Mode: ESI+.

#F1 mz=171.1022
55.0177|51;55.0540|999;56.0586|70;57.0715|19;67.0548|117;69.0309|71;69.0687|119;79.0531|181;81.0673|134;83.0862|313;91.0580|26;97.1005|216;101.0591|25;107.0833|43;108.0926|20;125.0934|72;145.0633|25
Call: Composition C9H15O3+; not identified further. tR 10.6 min.

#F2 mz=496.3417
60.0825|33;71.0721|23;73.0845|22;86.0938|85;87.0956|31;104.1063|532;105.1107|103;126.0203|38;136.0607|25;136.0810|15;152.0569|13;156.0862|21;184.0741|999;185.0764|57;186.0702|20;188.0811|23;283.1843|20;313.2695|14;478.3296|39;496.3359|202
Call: lysophosphatidylcholine; LPC 16:0; C24H50NO7P; [M+H]+. The spectrum gives chain length, not branching or attachment site. tR 11.8 min.

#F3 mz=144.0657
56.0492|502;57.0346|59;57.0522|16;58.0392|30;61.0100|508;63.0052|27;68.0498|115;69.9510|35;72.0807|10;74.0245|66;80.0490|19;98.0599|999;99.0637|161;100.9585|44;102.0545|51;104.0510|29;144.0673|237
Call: Composition C6H10NO3+; not identified further. Class: Carboxylic acids and derivatives. May be an in-source fragment. tR 7.5 min.

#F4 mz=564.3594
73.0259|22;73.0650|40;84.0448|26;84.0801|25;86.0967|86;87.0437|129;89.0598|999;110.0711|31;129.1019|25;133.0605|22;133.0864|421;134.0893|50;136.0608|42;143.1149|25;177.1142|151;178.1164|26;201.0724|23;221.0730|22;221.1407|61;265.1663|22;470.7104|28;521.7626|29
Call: Fragment formulas: 133.0864 C6H13O3+, 89.0598 C4H9O2+. Composition C24H54NO13+; not identified further. Class: Organooxygen compounds. tR 9.4 min.

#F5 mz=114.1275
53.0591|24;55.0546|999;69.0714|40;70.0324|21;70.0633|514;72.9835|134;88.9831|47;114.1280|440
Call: Composition C7H16N+; not identified further. May be an in-source fragment. tR 8.5 min.

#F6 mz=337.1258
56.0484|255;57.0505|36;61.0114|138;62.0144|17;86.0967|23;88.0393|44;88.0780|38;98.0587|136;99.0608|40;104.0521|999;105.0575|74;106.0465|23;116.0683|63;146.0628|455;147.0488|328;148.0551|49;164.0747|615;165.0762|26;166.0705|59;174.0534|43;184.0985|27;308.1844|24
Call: Likely formula C13H24N2O4S2 ([M+H]+, ion C13H25N2O4S2+). tR 10.9 min.
Structure candidates for C13H24N2O4S2 [M+H]+, most likely first: COC(=O)C(CCSC)NC(=O)C(CCSC)NC(C)=O (in silico) 0.20 | none of these 0.80

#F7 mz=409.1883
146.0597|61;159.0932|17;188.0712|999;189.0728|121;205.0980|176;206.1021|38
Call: Main product ions: 205.0980 C11H13N2O2+, 188.0712 C11H10NO2+, 146.0597 C9H8NO+. Composition C22H25N4O4+; not identified further. Class: Indoles and derivatives. tR 7.2 min.
Structure candidates for C11H12N2O2 [2M+H]+, most likely first: Tryptophan, NC(Cc1c[nH]c2ccccc12)C(=O)O 0.30 | none of these 0.70

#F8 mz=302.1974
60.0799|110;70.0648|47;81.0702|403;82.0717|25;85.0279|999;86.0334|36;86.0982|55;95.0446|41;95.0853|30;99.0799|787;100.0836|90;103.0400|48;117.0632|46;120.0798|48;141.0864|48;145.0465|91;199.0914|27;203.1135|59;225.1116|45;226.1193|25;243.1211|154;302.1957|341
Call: Lipid: CAR 8:1;O (C15H27NO5, [M+H]+). Only the carbons, unsaturation and extra oxygens of the chain are known. tR 9.0 min.

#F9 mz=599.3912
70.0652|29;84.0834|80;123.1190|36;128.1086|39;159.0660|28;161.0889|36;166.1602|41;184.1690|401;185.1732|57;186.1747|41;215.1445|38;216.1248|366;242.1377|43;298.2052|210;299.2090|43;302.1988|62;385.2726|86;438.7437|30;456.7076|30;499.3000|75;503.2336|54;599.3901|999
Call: Not annotated. tR 8.4 min.

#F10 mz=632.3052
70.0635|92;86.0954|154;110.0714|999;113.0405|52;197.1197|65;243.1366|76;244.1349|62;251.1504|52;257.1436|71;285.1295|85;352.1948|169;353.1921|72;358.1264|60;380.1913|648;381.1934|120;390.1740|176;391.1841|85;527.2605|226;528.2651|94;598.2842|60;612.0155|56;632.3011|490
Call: Likely formula C29H41N7O9 ([M+H]+, ion C29H42N7O9+). tR 9.2 min.

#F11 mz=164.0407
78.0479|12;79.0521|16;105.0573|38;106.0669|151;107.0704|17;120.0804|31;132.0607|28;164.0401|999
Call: No annotation. tR 9.8 min.

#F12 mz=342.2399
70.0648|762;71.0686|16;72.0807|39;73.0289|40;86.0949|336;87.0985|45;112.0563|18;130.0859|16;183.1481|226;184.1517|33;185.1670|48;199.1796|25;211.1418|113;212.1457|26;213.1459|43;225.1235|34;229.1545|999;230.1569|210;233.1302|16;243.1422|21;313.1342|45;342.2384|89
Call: [M+H]+ of diprotin A (C17H31N3O4); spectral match. CCC(C)C(N)C(=O)N1CCCC1C(=O)NC(C(=O)O)C(C)CC Isomers are not excluded. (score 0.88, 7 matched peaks). tR 9.3 min.

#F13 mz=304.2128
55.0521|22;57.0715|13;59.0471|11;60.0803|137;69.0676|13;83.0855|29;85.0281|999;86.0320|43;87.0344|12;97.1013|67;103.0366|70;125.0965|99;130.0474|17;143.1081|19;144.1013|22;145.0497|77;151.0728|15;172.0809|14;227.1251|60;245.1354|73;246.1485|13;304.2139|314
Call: Fragment formulas: 145.0497 C6H9O4+, 125.0965 C8H13O+, 97.1013 C7H13+, 85.0281 C4H5O2+, 60.0803 C3H10N+. Fragments are those of a acylcarnitine. Mass fits CAR 8:0;O, C15H29NO5, as [M+H]+. tR 9.7 min.

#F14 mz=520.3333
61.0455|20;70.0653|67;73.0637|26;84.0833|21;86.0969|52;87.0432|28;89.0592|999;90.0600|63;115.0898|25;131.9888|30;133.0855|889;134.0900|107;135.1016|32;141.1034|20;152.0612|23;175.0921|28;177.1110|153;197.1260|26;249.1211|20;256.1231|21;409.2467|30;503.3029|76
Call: Composition C22H50NO12+; not identified further. Class: Organooxygen compounds. tR 9.2 min.

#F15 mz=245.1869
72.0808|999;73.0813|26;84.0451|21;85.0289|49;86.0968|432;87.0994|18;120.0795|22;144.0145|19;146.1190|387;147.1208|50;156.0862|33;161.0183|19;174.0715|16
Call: Peaks explained: 86.0968 C5H12N+, 85.0289 C4H5O2+, 72.0808 C4H10N+. Likely formula C12H24N2O3 ([M+H]+, ion C12H25N2O3+). Class: Carboxylic acids and derivatives. tR 9.3 min.

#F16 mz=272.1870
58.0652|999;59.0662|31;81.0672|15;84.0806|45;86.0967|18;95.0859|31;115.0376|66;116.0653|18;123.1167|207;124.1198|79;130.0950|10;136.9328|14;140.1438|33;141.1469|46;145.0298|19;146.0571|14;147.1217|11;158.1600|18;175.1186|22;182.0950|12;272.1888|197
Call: Likely formula C14H25NO4 ([M+H]+, ion C14H26NO4+). Class: Fatty Acyls. tR 8.4 min.
Structure candidates for C14H25NO4 [M+H]+, most likely first: COC(=O)CCC(=O)OC1CC(C)(C)NC(C)(C)C1 0.25 | CC1(C)CC(OC(=O)CCCC(=O)O)CC(C)(C)N1 0.23 | CC(CC(=O)OC1CC(C)(C)NC(C)(C)C1)C(=O)O 0.04 | none of these 0.48

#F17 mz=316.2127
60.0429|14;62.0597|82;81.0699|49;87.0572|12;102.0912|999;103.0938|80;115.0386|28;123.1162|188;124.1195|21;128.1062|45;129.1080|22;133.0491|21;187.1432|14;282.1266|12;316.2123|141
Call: Likely formula C16H29NO5 ([M+H]+, ion C16H30NO5+). Class: Fatty Acyls. tR 8.2 min.
Structure candidates for C16H29NO5 [M+H]+, most likely first: COC(=O)CCC(=O)OCCN1C(C)(C)CC(O)CC1(C)C 0.11 | CC1(C)CC(OC(=O)CCCC(=O)O)CC(C)(C)N1CCO (in silico) 0.03 | COC(=O)CCC(=O)OC1CC(C)(C)N(CCO)C(C)(C)C1 (in silico) 0.03 | none of these 0.83

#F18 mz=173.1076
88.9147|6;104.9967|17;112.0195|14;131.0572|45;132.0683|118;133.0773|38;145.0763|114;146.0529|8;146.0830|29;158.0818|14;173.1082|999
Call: Composition C11H13N2+; not identified further. tR 9.0 min.

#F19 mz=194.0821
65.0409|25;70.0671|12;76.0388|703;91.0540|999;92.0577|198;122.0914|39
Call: C10H11NO3, seen as [M+H]+; assigned to Phenylacetylglycine, O=C(O)CNC(=O)Cc1ccccc1. Class: Carboxylic acids and derivatives. tR 8.9 min.
Structure candidates for C10H11NO3 [M+H]+, most likely first: Phenylacetylglycine, O=C(O)CNC(=O)Cc1ccccc1 0.92 | none of these 0.08

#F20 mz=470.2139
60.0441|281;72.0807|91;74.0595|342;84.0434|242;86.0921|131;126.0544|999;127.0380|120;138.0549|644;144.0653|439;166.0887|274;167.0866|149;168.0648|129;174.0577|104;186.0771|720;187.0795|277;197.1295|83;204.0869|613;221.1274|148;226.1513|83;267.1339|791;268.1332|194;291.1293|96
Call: Likely formula C21H31N3O9 ([M+H]+, ion C21H32N3O9+). tR 7.5 min.
Structure candidates for C21H31N3O9 [M+H]+, most likely first: CC(=O)NC1C(OC(C)C(N)C(=O)NC(Cc2ccccc2)C(=O)O)OC(CO)C(O)C1O (in silico) 0.22 | none of these 0.78

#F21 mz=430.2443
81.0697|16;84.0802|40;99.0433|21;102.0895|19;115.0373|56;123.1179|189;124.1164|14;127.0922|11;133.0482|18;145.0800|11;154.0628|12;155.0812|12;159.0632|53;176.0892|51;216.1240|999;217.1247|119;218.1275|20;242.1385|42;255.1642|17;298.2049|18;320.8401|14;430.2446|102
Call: Unknown. tR 10.0 min.

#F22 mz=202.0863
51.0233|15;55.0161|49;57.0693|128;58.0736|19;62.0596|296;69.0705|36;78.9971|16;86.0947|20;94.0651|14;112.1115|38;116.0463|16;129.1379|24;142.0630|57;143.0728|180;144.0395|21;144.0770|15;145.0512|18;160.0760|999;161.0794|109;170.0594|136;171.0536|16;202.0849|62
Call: Best ion formula, uncertain: C12H12NO2+. tR 8.8 min.

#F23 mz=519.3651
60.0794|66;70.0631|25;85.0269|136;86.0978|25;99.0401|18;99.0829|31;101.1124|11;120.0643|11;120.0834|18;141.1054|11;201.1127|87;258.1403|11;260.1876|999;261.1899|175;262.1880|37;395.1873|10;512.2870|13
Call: Unknown. tR 9.7 min.

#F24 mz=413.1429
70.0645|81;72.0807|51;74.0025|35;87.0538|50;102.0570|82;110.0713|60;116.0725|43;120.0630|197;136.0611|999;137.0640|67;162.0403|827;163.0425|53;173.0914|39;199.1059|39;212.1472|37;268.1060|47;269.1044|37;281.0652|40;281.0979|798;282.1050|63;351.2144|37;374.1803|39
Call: [M+H]+ of C15H20N6O8. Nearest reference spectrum N6-Threonylcarbamoyladenosine, CC(O)C(NC(=O)Nc1ncnc2c1ncn2C1OC(CO)C(O)C1O)C(=O)O; the fit is partial, so an isomer is as likely. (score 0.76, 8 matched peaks). tR 7.6 min.

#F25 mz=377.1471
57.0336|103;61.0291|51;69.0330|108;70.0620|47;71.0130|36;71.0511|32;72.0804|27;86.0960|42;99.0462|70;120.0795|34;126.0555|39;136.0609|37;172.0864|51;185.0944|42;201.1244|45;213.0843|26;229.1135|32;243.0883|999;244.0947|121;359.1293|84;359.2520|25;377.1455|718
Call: Fragments: 243.0883 C12H11N4O2+, 69.0330 C4H5O+, 61.0291 C2H5O2+, 57.0336 C3H5O+. Tentative: Riboflavin (C17H20N4O6, [M+H]+), Cc1cc2nc3c(=O)[nH]c(=O)nc-3n(CC(O)C(O)C(O)CO)c2cc1C, or a close isomer. Belongs to Organoheterocyclic compounds > Pteridines and derivatives. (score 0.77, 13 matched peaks). tR 8.5 min.

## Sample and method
Organism: Homo sapiens
Instrument: 6545 Q-TOF LC/MS
Strain: A549
Material: lung cancer cell lysate
Data set: Metabolomics Workbench ST001610 - GNPS Control (DMSO 0.1%; v/v) and 10 uM DRB18 treated A549 lung cancer cells in vitro for 48 hours
Tags: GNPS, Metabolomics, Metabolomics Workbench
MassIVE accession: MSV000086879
